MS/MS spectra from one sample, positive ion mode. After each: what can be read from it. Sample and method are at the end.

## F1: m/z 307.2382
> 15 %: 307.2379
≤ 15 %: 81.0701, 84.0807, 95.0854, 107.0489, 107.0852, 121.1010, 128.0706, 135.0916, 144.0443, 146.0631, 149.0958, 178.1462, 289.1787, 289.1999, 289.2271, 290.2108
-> Composition C18H31N2O2+; not identified further. Retention 4.0 min.
Peak formulas, by exact mass: 307.2379 C18H31N2O2+ precursor; 290.2108 C18H28NO2+ (NH3 lost); 289.2271 C18H29N2O+ (H2O lost); 149.0958 C10H13O+ (C8H18N2O lost); 144.0443 C9H6NO+ (C9H25NO lost); 135.0916 C8H11N2+ (C10H20O2 lost); 128.0706 C6H10NO2+ (C12H21N lost); 107.0852 C8H11+; 107.0489 C7H7O+; 95.0854 C7H11+; 84.0807 C5H10N+; 81.0701 C6H9+

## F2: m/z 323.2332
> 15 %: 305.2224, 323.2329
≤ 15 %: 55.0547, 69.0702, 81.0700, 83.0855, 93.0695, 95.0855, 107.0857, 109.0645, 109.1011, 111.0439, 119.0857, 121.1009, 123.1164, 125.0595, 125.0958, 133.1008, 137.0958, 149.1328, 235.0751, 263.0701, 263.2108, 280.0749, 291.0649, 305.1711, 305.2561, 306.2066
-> Best ion formula, uncertain: C18H31N2O3+. Another ion of the same compound would help confirm this. Retention 4.0 min.
Peak formulas, by exact mass: 323.2329 C18H31N2O3+ precursor; 306.2066 C18H28NO3+ (NH3 lost); 305.2224 C18H29N2O2+ (H2O lost); 263.2108 C16H27N2O+ (C2H4O2 lost); 149.1328 C11H17+ (C7H14N2O3 lost); 137.0958 C9H13O+ (C9H18N2O2 lost); 133.1008 C10H13+ (C8H18N2O3 lost); 125.0958 C8H13O+ (C10H18N2O2 lost); 125.0595 C7H9O2+ (C11H22N2O lost); 123.1164 C9H15+; 119.0857 C9H11+; 111.0439 C6H7O2+; 109.1011 C8H13+; 109.0645 C7H9O+; 107.0857 C8H11+; 95.0855 C7H11+; 93.0695 C7H9+; 83.0855 C6H11+; 81.0700 C6H9+; 69.0702 C5H9+; 55.0547 C4H7+

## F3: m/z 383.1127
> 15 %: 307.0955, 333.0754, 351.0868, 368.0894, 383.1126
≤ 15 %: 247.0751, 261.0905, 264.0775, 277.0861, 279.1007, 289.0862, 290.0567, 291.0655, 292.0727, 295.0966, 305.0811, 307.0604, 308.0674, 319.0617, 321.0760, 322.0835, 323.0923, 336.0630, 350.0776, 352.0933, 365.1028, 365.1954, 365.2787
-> Composition C21H19O7+; not identified further. Retention 4.1 min.
Peak formulas, by exact mass: 383.1126 C21H19O7+ precursor; 368.0894 C20H16O7+•; 365.1028 C21H17O6+ (H2O lost); 351.0868 C20H15O6+ (CH4O lost); 350.0776 C20H14O6+•; 336.0630 C19H12O6+•; 333.0754 C20H13O5+ (CH6O2 lost); 323.0923 C19H15O5+ (C2H4O2 lost); 321.0760 C19H13O5+ (C2H6O2 lost); 308.0674 C18H12O5+•; 307.0955 C19H15O4+ (C2H4O3 lost); 307.0604 C18H11O5+ (C3H8O2 lost); 305.0811 C19H13O4+ (C2H6O3 lost); 295.0966 C18H15O4+ (C3H4O3 lost); 292.0727 C18H12O4+•; 291.0655 C18H11O4+ (C3H8O3 lost); 290.0567 C18H10O4+•; 289.0862 C19H13O3+ (C2H6O4 lost); 279.1007 C18H15O3+ (C3H4O4 lost); 277.0861 C18H13O3+ (C3H6O4 lost); 264.0775 C17H12O3+•; 261.0905 C18H13O2+ (C3H6O5 lost); 247.0751 C17H11O2+ (C4H8O5 lost)

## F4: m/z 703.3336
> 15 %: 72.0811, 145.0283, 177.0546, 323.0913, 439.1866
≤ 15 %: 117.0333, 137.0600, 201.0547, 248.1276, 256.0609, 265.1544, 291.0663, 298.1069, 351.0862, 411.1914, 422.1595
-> Likely formula C38H46N4O9 ([M+H]+, ion C38H47N4O9+). Retention 4.2 min.
Peak formulas, by exact mass: 439.1866 C24H27N2O6+; 422.1595 C24H24NO6+; 351.0862 C20H15O6+; 323.0913 C19H15O5+; 256.0609 C14H10NO4+; 201.0547 C12H9O3+; 177.0546 C10H9O3+; 145.0283 C9H5O2+; 72.0811 C4H10N+

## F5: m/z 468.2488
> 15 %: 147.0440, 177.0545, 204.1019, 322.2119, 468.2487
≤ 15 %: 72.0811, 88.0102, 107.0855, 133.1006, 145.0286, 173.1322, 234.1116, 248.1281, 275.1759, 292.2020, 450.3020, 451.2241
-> Composition C26H34N3O5+; not identified further. Retention 4.2 min.
Peak formulas, by exact mass: 468.2487 C26H34N3O5+ precursor; 322.2119 C17H28N3O3+ (C9H6O2 lost); 292.2020 C16H26N3O2+ (C10H8O3 lost); 275.1759 C16H23N2O2+ (C10H11NO3 lost); 248.1281 C14H18NO3+; 234.1116 C13H16NO3+; 204.1019 C12H14NO2+; 177.0545 C10H9O3+; 147.0440 C9H7O2+; 145.0286 C9H5O2+; 107.0855 C8H11+; 72.0811 C4H10N+

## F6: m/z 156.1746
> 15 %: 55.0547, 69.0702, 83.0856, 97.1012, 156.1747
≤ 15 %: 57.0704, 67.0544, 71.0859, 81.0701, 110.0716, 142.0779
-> Composition C10H22N+; not identified further. Likely class: Organonitrogen compounds. Retention 4.3 min.
Peak formulas, by exact mass: 156.1747 C10H22N+ precursor; 97.1012 C7H13+ (C3H9N lost); 83.0856 C6H11+ (C4H11N lost); 71.0859 C5H11+ (C5H11N lost); 69.0702 C5H9+ (C5H13N lost); 57.0704 C4H9+ (C6H13N lost); 55.0547 C4H7+ (C6H15N lost)

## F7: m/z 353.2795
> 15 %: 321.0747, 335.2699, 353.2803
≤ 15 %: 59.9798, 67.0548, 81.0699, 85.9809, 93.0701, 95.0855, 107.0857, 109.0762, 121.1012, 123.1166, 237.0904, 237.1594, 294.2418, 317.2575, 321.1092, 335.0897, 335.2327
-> Composition C20H37N2O3+; not identified further. Retention 4.3 min.
Peak formulas, by exact mass: 353.2803 C20H37N2O3+ precursor; 335.2699 C20H35N2O2+ (H2O lost); 294.2418 C18H32NO2+ (C2H5NO lost); 237.1594 C13H21N2O2+ (C7H16O lost); 123.1166 C9H15+; 109.0762 C6H9N2+; 107.0857 C8H11+; 95.0855 C7H11+; 93.0701 C7H9+; 81.0699 C6H9+; 67.0548 C5H7+

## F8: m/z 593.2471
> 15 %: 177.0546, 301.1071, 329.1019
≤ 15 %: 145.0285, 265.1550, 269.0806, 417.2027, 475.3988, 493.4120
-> Likely formula C32H36N2O9 ([M+H]+, ion C32H37N2O9+). Likely class: Stilbenes. Retention 4.3 min.
Chance of each structure for C32H36N2O9 [M+H]+: COc1cc(C=CC(=O)NCCCCNC(=O)C(=Cc2ccc(O)c(OC)c2)c2cc(OC)c(O)c(OC)c2)ccc1O (in silico) (20%); other (80%)
Peak formulas, by exact mass: 417.2027 C22H29N2O6+ (C10H8O3 lost); 329.1019 C18H17O6+; 301.1071 C17H17O5+; 269.0806 C16H13O4+; 265.1550 C14H21N2O3+; 177.0546 C10H9O3+

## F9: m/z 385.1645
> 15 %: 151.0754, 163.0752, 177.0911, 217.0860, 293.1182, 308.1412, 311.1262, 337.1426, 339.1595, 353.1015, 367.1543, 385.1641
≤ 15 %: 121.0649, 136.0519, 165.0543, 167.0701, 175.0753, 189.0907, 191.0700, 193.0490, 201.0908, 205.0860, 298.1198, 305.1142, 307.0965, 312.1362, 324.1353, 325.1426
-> Composition C22H25O6+; not identified further. Retention 4.3 min.
Peak formulas, by exact mass: 385.1641 C22H25O6+ precursor; 367.1543 C22H23O5+ (H2O lost); 339.1595 C21H23O4+ (CH2O2 lost); 337.1426 C21H21O4+ (CH4O2 lost); 325.1426 C20H21O4+ (C2H4O2 lost); 324.1353 C20H20O4+•; 312.1362 C19H20O4+•; 308.1412 C20H20O3+•; 307.0965 C19H15O4+ (C3H10O2 lost); 217.0860 C13H13O3+ (C9H12O3 lost); 205.0860 C12H13O3+ (C10H12O3 lost); 201.0908 C13H13O2+ (C9H12O4 lost); 193.0490 C10H9O4+ (C12H16O2 lost); 191.0700 C11H11O3+ (C11H14O3 lost); 189.0907 C12H13O2+ (C10H12O4 lost); 177.0911 C11H13O2+; 175.0753 C11H11O2+; 167.0701 C9H11O3+; 165.0543 C9H9O3+; 163.0752 C10H11O2+; 151.0754 C9H11O2+; 121.0649 C8H9O+

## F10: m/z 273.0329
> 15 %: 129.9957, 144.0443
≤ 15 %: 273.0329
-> Composition C13H9N2O3S+; not identified further. Likely class: Indoles and derivatives. Retention 4.3 min.
Peak formulas, by exact mass: 273.0329 C13H9N2O3S+ precursor; 144.0443 C9H6NO+ (C4H3NO2S lost); 129.9957 C4H4NO2S+ (C9H5NO lost)

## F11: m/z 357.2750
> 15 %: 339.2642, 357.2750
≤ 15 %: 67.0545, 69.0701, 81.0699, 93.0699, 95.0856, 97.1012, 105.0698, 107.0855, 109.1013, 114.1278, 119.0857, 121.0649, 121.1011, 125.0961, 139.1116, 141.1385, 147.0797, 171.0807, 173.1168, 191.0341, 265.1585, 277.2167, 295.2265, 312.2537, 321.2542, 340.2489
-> Best ion formula, uncertain: C19H37N2O4+. Retention 4.3 min.
Peak formulas, by exact mass: 357.2750 C19H37N2O4+ precursor; 340.2489 C19H34NO4+ (NH3 lost); 339.2642 C19H35N2O3+ (H2O lost); 321.2542 C19H33N2O2+ (2 H2O lost); 312.2537 C18H34NO3+ (CH3NO lost); 295.2265 C18H31O3+ (CH6N2O lost); 277.2167 C18H29O2+ (CH8N2O2 lost); 173.1168 C9H17O3+ (C10H20N2O lost); 171.0807 C12H11O+ (C7H26N2O3 lost); 147.0797 C10H11O+; 141.1385 C8H17N2+; 139.1116 C9H15O+; 125.0961 C8H13O+; 121.0649 C8H9O+; 119.0857 C9H11+; 114.1278 C7H16N+; 109.1013 C8H13+; 107.0855 C8H11+; 105.0698 C8H9+; 97.1012 C7H13+; 95.0856 C7H11+; 93.0699 C7H9+; 81.0699 C6H9+; 69.0701 C5H9+; 67.0545 C5H7+

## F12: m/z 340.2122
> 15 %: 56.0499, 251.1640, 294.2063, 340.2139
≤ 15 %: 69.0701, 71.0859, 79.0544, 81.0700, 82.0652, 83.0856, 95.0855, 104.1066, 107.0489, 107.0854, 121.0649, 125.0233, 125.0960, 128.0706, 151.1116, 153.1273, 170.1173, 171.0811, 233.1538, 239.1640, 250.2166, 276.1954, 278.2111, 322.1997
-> No confident match or formula. Retention 4.4 min.

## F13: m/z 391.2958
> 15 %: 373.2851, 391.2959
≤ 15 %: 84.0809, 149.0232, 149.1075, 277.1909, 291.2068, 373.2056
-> Best ion formula, uncertain: C23H39N2O3+. Retention 4.5 min.
Peak formulas, by exact mass: 391.2959 C23H39N2O3+ precursor; 373.2851 C23H37N2O2+ (H2O lost); 291.2068 C17H27N2O2+ (C6H12O lost); 149.1075 C9H13N2+; 149.0232 C8H5O3+

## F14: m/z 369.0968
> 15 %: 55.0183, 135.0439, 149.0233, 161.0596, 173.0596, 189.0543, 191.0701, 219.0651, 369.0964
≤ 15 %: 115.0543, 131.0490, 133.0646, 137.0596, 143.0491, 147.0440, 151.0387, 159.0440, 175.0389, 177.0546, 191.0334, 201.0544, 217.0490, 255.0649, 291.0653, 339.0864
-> Composition C20H17O7+; not identified further. Likely class: Furanoid lignans. Retention 4.6 min.
Peak formulas, by exact mass: 369.0964 C20H17O7+ precursor; 339.0864 C19H15O6+ (CH2O lost); 255.0649 C15H11O4+ (C5H6O3 lost); 219.0651 C12H11O4+ (C8H6O3 lost); 201.0544 C12H9O3+ (C8H8O4 lost); 191.0701 C11H11O3+ (C9H6O4 lost); 189.0543 C11H9O3+ (C9H8O4 lost); 177.0546 C10H9O3+ (C10H8O4 lost); 175.0389 C10H7O3+ (C10H10O4 lost); 173.0596 C11H9O2+ (C9H8O5 lost); 161.0596 C10H9O2+; 159.0440 C10H7O2+; 151.0387 C8H7O3+; 149.0233 C8H5O3+; 147.0440 C9H7O2+; 143.0491 C10H7O+; 137.0596 C8H9O2+; 135.0439 C8H7O2+; 133.0646 C9H9O+; 131.0490 C9H7O+; 55.0183 C3H3O+

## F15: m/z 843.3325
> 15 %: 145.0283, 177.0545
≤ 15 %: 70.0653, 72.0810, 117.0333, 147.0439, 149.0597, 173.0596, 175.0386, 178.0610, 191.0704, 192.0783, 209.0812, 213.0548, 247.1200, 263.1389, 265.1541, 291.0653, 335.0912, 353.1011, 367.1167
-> No confident match or formula. Retention 4.6 min.

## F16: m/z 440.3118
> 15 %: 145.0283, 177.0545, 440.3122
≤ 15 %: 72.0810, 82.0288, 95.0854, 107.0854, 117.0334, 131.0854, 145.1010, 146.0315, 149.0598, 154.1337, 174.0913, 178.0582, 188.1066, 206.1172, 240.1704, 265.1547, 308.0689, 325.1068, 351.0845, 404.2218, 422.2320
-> Not annotated. Retention 4.6 min.

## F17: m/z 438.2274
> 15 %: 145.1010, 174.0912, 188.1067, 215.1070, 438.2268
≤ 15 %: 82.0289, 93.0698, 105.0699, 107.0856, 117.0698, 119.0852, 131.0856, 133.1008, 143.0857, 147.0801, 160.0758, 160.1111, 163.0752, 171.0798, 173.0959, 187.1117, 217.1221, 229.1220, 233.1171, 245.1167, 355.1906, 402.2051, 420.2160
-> Composition C26H32NO5+; not identified further. Retention 4.6 min.
Peak formulas, by exact mass: 438.2268 C26H32NO5+ precursor; 420.2160 C26H30NO4+ (H2O lost); 402.2051 C26H28NO3+ (2 H2O lost); 355.1906 C22H27O4+ (C4H5NO lost); 245.1167 C15H17O3+ (C11H15NO2 lost); 233.1171 C14H17O3+; 229.1220 C15H17O2+; 217.1221 C14H17O2+; 215.1070 C14H15O2+; 188.1067 C12H14NO+; 187.1117 C13H15O+; 174.0912 C11H12NO+; 173.0959 C12H13O+; 171.0798 C12H11O+; 163.0752 C10H11O2+; 160.1111 C11H14N+; 160.0758 C10H10NO+; 147.0801 C10H11O+; 145.1010 C11H13+; 143.0857 C11H11+; 133.1008 C10H13+; 131.0856 C10H11+; 119.0852 C9H11+; 117.0698 C9H9+; 107.0856 C8H11+; 105.0699 C8H9+; 93.0698 C7H9+; 82.0289 C4H4NO+

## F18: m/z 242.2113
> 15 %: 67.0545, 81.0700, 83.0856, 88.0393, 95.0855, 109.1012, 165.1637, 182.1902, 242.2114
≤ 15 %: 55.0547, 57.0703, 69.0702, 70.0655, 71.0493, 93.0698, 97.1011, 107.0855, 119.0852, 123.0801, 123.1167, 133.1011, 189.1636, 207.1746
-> Composition C14H28NO2+; not identified further. Retention 4.7 min.
Peak formulas, by exact mass: 242.2114 C14H28NO2+ precursor; 189.1636 C14H21+ (2 H2O + NH3 lost); 182.1902 C12H24N+ (C2H4O2 lost); 165.1637 C12H21+ (C2H7NO2 lost); 133.1011 C10H13+ (C4H15NO2 lost); 123.1167 C9H15+ (C5H13NO2 lost); 109.1012 C8H13+ (C6H15NO2 lost); 97.1011 C7H13+ (C7H15NO2 lost); 95.0855 C7H11+ (C7H17NO2 lost); 88.0393 C3H6NO2+ (C11H22 lost); 83.0856 C6H11+ (C8H17NO2 lost); 81.0700 C6H9+ (C8H19NO2 lost); 69.0702 C5H9+ (C9H19NO2 lost); 67.0545 C5H7+ (C9H21NO2 lost); 55.0547 C4H7+ (C10H21NO2 lost)

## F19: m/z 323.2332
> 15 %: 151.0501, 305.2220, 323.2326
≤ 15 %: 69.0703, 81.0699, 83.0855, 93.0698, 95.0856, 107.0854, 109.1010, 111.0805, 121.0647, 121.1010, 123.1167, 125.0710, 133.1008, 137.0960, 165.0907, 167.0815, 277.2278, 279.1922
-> Composition C18H31N2O3+; not identified further. Retention 4.7 min.
Peak formulas, by exact mass: 323.2326 C18H31N2O3+ precursor; 305.2220 C18H29N2O2+ (H2O lost); 277.2278 C17H29N2O+ (CH2O2 lost); 167.0815 C8H11N2O2+ (C10H20O lost); 151.0501 C7H7N2O2+ (C11H24O lost); 95.0856 C7H11+; 93.0698 C7H9+

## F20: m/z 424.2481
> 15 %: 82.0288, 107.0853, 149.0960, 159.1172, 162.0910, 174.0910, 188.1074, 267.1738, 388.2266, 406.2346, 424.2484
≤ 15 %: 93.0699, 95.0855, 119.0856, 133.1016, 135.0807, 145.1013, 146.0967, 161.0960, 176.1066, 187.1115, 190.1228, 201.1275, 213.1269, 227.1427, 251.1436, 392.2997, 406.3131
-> Best ion formula, uncertain: C26H34NO4+. Retention 4.7 min.
Peak formulas, by exact mass: 424.2484 C26H34NO4+ precursor; 388.2266 C26H30NO2+ (2 H2O lost); 267.1738 C19H23O+ (C7H11NO3 lost); 251.1436 C18H19O+ (C8H15NO3 lost); 227.1427 C16H19O+ (C10H15NO3 lost); 213.1269 C15H17O+; 201.1275 C14H17O+; 190.1228 C12H16NO+; 188.1074 C12H14NO+; 187.1115 C13H15O+; 176.1066 C11H14NO+; 174.0910 C11H12NO+; 162.0910 C10H12NO+; 161.0960 C11H13O+; 159.1172 C12H15+; 149.0960 C10H13O+; 146.0967 C10H12N+; 145.1013 C11H13+; 135.0807 C9H11O+; 133.1016 C10H13+; 119.0856 C9H11+; 107.0853 C8H11+; 95.0855 C7H11+; 93.0699 C7H9+; 82.0288 C4H4NO+

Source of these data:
Source given for the study: environmental samples
Acquired on: Q Exactive
Run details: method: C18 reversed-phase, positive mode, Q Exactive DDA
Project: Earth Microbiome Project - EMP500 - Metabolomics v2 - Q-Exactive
